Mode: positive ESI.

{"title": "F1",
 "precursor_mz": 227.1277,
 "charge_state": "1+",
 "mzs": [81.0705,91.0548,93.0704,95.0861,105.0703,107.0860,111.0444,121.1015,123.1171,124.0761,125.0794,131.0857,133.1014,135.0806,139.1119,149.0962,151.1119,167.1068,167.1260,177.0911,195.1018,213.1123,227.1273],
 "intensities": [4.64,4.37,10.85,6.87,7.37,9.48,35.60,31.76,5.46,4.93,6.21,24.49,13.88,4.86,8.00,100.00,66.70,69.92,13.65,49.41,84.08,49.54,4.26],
 "label": ["C6H9+ (C6H10O4 lost)","C7H7+ (C5H12O4 lost)","C7H9+ (C5H10O4 lost)","C7H11+ (C5H8O4 lost)","C8H9+ (C4H10O4 lost)","C8H11+ (C4H8O4 lost)","C6H7O2+ (C6H12O2 lost)","C9H13+ (C3H6O4 lost)","C9H15+ (C3H4O4 lost)","","","C10H11+ (C2H8O4 lost)","","C9H11O+ (C3H8O3 lost)","","C10H13O+ (C2H6O3 lost)","C10H15O+ (C2H4O3 lost)","C10H15O2+ (C2H4O2 lost)","","C11H13O2+ (CH6O2 lost)","C11H15O3+ (CH4O lost)","","precursor"]}
Level 3: related to the [M+H]+ ion of Methyl jasmonate, CCC=CCC1C(=O)CCC1CC(=O)OC, with +O -CH2 (+1.9793 Da). Formula C12H18O4, [M+H]+. The formula is firmer than the structure. RT 7.0 min.

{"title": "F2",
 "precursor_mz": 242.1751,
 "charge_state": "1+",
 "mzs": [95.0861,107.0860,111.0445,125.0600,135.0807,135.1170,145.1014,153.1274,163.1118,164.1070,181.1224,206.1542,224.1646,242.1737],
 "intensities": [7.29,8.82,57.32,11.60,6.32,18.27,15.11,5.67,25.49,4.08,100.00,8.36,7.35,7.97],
 "label": ["C7H11+ (C6H13NO3 lost)","C8H11+ (C5H13NO3 lost)","C6H7O2+ (C7H17NO lost)","C7H9O2+ (C6H15NO lost)","","C10H15+ (C3H9NO3 lost)","","C10H17O+ (C3H7NO2 lost)","C11H15O+ (C2H9NO2 lost)","C10H14NO+ (C3H10O2 lost)","C11H17O2+ (C2H7NO lost)","C13H20NO+ (2 H2O lost)","C13H22NO2+ (H2O lost)","precursor"]}
The ion is C13H24NO3+. RT 6.9 min.

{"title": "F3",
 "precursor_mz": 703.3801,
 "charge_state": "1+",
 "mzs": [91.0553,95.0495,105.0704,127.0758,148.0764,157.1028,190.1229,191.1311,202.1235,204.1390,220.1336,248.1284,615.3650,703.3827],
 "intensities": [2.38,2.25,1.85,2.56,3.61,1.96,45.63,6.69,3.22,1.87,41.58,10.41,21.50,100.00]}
Not annotated. RT 6.6 min.

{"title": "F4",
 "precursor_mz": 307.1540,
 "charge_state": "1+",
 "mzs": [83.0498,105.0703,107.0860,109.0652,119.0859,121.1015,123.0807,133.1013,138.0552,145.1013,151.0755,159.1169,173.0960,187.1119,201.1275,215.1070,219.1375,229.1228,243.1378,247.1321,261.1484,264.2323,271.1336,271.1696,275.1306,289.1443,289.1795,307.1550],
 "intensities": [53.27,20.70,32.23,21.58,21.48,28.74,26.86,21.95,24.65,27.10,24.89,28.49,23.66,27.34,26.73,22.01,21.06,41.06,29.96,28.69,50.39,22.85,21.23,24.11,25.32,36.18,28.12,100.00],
 "label": ["C5H7O+","C8H9+","C8H11+","C7H9O+ (C10H14O4 lost)","C9H11+ (C8H12O5 lost)","C9H13+ (C8H10O5 lost)","C8H11O+ (C9H12O4 lost)","","","","C9H11O2+ (C8H12O3 lost)","C12H15+ (C5H8O5 lost)","C12H13O+ (C5H10O4 lost)","C13H15O+ (C4H8O4 lost)","C14H17O+ (C3H6O4 lost)","C14H15O2+ (C3H8O3 lost)","","C15H17O2+ (C2H6O3 lost)","","","","","C17H19O3+ (2 H2O lost)","","","C17H21O4+ (H2O lost)","","precursor"]}
The ion is C17H23O5+. RT 6.8 min.
Ranked candidates for C17H22O5 [M+H]+: Tenulin, CC1CC2OC(=O)C3(C)C2C(OC3(C)O)C2(C)C(=O)C=CC12 (0.12); not listed (0.88)

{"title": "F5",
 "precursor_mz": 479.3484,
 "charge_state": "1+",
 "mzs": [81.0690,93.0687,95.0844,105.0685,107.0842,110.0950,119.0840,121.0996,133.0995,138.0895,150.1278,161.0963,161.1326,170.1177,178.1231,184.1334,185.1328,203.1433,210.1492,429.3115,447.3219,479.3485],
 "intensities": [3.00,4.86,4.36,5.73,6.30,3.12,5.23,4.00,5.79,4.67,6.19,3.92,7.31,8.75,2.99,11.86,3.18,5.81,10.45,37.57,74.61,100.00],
 "label": ["","","","","","","","","","","C10H16N+","C11H13O+","C12H17+","C9H16NO2+","C11H16NO+","C10H18NO2+","C14H17+","C14H19O+","C12H20NO2+","C26H41N2O3+ (CH6O2 lost)","C26H43N2O4+ (CH4O lost)","precursor"]}
Likely formula C27H46N2O5 ([M+H]+, ion C27H47N2O5+). RT 6.5 min.

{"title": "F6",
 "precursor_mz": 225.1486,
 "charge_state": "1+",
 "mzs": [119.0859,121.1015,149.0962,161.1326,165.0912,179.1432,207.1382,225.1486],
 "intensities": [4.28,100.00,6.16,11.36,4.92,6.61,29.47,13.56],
 "label": ["C9H11+ (C4H10O3 lost)","C9H13+ (C4H8O3 lost)","C10H13O+ (C3H8O2 lost)","C12H17+ (CH2O2 + H2O lost)","C10H13O2+ (C3H8O lost)","C12H19O+ (CH2O2 lost)","C13H19O2+ (H2O lost)","precursor"]}
Level 3: related to the [M+H]+ ion of 2-Methyl-3-methoxy-4-phenylbutyric acid, COC(Cc1ccccc1)C(C)C(=O)O, with +CH4 (+16.0313 Da). That gives C13H20O3 ([M+H]+). Treat the relationship as a lead only. RT 6.5 min.

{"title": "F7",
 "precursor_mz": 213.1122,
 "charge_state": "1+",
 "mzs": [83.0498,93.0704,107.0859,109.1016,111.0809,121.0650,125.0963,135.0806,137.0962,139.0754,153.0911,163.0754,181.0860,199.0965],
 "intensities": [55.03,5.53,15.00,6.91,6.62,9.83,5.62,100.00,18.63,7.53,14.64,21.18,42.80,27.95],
 "label": ["C5H7O+ (C6H10O3 lost)","C7H9+ (C4H8O4 lost)","C8H11+ (C3H6O4 lost)","C8H13+ (C3H4O4 lost)","C7H11O+ (C4H6O3 lost)","C8H9O+ (C3H8O3 lost)","C8H13O+ (C3H4O3 lost)","C9H11O+ (C2H6O3 lost)","C9H13O+ (C2H4O3 lost)","C8H11O2+ (C3H6O2 lost)","C9H13O2+ (C2H4O2 lost)","C10H11O2+ (CH6O2 lost)","C10H13O3+ (CH4O lost)","C10H15O4+ (CH2 lost)"]}
The ion is C11H17O4+. RT 6.5 min.

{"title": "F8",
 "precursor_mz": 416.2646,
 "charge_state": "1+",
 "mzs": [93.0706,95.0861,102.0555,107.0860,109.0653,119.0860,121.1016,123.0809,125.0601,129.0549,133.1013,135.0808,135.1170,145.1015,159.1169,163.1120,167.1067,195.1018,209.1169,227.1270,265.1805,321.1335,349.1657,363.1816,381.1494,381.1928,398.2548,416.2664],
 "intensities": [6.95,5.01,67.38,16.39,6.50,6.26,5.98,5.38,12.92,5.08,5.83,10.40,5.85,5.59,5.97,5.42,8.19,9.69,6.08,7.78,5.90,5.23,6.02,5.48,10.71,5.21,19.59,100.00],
 "label": ["C7H9+","C7H11+","C4H8NO2+","C8H11+","C7H9O+","C9H11+","C9H13+","C8H11O+","C7H9O2+","C6H9O3+","","C9H11O+","C10H15+","","C12H15+","C11H15O+","C10H15O2+","C11H15O3+","","","C16H25O3+ (C5H13NO4 lost)","","","","","","C21H36NO6+ (H2O lost)","precursor"]}
Likely formula C21H37NO7 ([M+H]+, ion C21H38NO7+). RT 6.6 min.

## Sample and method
Source given for the study: environmental samples
Acquired on: Q Exactive
Extract: solid-phase extraction, PPL cartridge
Setting: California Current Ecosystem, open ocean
Material: seawater dissolved organic matter
Data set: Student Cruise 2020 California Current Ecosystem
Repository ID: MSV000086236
